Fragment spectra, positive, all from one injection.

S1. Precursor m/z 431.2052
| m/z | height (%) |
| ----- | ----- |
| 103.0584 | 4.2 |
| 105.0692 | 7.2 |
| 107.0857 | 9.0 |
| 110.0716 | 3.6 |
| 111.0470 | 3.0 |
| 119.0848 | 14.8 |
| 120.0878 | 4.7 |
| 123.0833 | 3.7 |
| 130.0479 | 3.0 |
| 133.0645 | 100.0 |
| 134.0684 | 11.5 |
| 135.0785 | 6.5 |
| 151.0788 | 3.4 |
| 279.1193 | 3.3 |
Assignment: The ion is C24H31O7+. Observed at 5.8 min.
Peaks:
  105.0692 = C8H9+
  107.0857 = C8H11+
  119.0848 = C9H11+
  133.0645 = C9H9O+

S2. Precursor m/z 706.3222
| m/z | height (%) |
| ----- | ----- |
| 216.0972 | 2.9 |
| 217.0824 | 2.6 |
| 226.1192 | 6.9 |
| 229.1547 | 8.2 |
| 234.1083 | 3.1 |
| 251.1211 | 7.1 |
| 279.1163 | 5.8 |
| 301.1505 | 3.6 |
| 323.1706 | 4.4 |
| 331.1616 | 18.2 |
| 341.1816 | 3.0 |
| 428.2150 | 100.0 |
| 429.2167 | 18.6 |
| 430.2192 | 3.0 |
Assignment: C32H48N7O9S+; most likely C32H47N7O9S as [M+H]+. No structure assigned. Observed at 3.1 min.
Peaks:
  226.1192 = C10H16N3O3+
  229.1547 = C11H21N2O3+
Structure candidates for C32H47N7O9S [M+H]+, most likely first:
  CSCCC(N)C(=O)NC(Cc1ccccc1)C(=O)N1CCCC1C(=O)N1CCCC1C(=O)NC(CCC(N)=O)C(=O)NC(CO)C(=O)O (in silico) (0.21)
  other (0.79)

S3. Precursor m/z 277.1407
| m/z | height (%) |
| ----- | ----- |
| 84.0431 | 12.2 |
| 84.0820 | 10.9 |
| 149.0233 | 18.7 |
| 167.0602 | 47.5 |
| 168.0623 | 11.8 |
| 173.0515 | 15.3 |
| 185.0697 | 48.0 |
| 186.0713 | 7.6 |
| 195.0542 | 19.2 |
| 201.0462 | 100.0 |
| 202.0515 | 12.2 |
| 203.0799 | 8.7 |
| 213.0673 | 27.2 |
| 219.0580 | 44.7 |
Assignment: Unknown. Observed at 5.1 min.

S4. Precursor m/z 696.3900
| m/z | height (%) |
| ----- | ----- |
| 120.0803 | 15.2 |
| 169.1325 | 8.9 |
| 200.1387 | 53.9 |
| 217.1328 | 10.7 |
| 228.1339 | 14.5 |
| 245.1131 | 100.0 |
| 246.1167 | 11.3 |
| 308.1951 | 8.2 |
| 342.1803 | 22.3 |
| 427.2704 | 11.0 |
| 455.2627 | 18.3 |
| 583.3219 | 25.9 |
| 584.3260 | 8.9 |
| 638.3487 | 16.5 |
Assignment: Not annotated. Observed at 4.5 min.

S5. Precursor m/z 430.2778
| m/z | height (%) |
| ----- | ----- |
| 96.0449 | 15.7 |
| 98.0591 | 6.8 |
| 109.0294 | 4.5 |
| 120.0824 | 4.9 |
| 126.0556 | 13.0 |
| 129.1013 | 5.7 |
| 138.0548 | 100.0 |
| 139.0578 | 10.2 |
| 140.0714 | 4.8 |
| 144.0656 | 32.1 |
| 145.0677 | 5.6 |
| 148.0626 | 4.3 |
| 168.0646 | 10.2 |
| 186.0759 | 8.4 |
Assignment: The ion is C22H40NO7+. Class: Organooxygen compounds. Observed at 5.3 min.
Peaks:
  96.0449 = C5H6NO+
  98.0591 = C5H8NO+
  109.0294 = C6H5O2+
  120.0824 = C8H10N+
  126.0556 = C6H8NO2+
  138.0548 = C7H8NO2+
  140.0714 = C7H10NO2+
  144.0656 = C6H10NO3+
  168.0646 = C8H10NO3+
  186.0759 = C8H12NO4+
Structure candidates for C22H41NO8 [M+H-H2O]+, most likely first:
  CCCCCCCCCCCC(O)CC(=O)OC1C(O)C(CO)OC(O)C1NC(C)=O (0.09)
  other (0.91)

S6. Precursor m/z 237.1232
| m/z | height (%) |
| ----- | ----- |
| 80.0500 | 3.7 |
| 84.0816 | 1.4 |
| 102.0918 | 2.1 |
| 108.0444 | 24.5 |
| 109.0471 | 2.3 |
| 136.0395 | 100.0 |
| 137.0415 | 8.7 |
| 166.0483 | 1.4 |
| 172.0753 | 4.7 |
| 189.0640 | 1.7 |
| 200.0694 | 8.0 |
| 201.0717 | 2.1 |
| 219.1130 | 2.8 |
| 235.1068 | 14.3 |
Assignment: C12H17N2O3+; most likely C12H16N2O3 as [M+H]+. No structure assigned. Observed at 2.1 min.
Peaks:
  108.0444 = C6H6NO+
  136.0395 = C7H6NO2+
  172.0753 = C11H10NO+

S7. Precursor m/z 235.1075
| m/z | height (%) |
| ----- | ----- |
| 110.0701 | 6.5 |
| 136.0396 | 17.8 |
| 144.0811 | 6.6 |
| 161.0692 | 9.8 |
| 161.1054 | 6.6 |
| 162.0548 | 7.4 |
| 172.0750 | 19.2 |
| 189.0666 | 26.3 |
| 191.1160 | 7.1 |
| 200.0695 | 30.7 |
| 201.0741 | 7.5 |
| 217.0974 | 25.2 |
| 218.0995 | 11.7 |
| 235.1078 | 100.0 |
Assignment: C12H15N2O3+; most likely C12H14N2O3 as [M+H]+. No structure assigned. Observed at 2.2 min.
Peaks:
  136.0396 = C7H6NO2+
  144.0811 = C10H10N+
  161.0692 = C9H9N2O+
  162.0548 = C9H8NO2+
  172.0750 = C11H10NO+
  189.0666 = C10H9N2O2+
  191.1160 = C11H15N2O+
  200.0695 = C12H10NO2+
  217.0974 = C12H13N2O2+
  235.1078 = precursor
Structure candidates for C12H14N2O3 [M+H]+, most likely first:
  Kleboxymycin, O=C1c2cccc(O)c2NC(O)C2CCCN12 (0.33)
  O=C1c2cc(O)ccc2NC(O)C2CCCN12 (in silico) (0.04)
  other (0.63)

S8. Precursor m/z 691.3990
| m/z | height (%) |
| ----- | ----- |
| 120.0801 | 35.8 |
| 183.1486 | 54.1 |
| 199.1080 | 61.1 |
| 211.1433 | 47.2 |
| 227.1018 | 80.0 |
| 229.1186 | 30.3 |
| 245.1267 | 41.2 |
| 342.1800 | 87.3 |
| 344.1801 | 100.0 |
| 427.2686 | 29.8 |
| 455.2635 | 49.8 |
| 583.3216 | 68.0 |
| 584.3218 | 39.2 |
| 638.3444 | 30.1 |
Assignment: No annotation. Observed at 4.6 min.

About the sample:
Source given for the study: environmental samples
MS platform: maXis
Preparation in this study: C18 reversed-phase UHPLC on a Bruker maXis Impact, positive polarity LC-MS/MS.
Material: bacterial isolate
Setting: cave
Dataset: Cave Bacteria Metabolic Profiling
Repository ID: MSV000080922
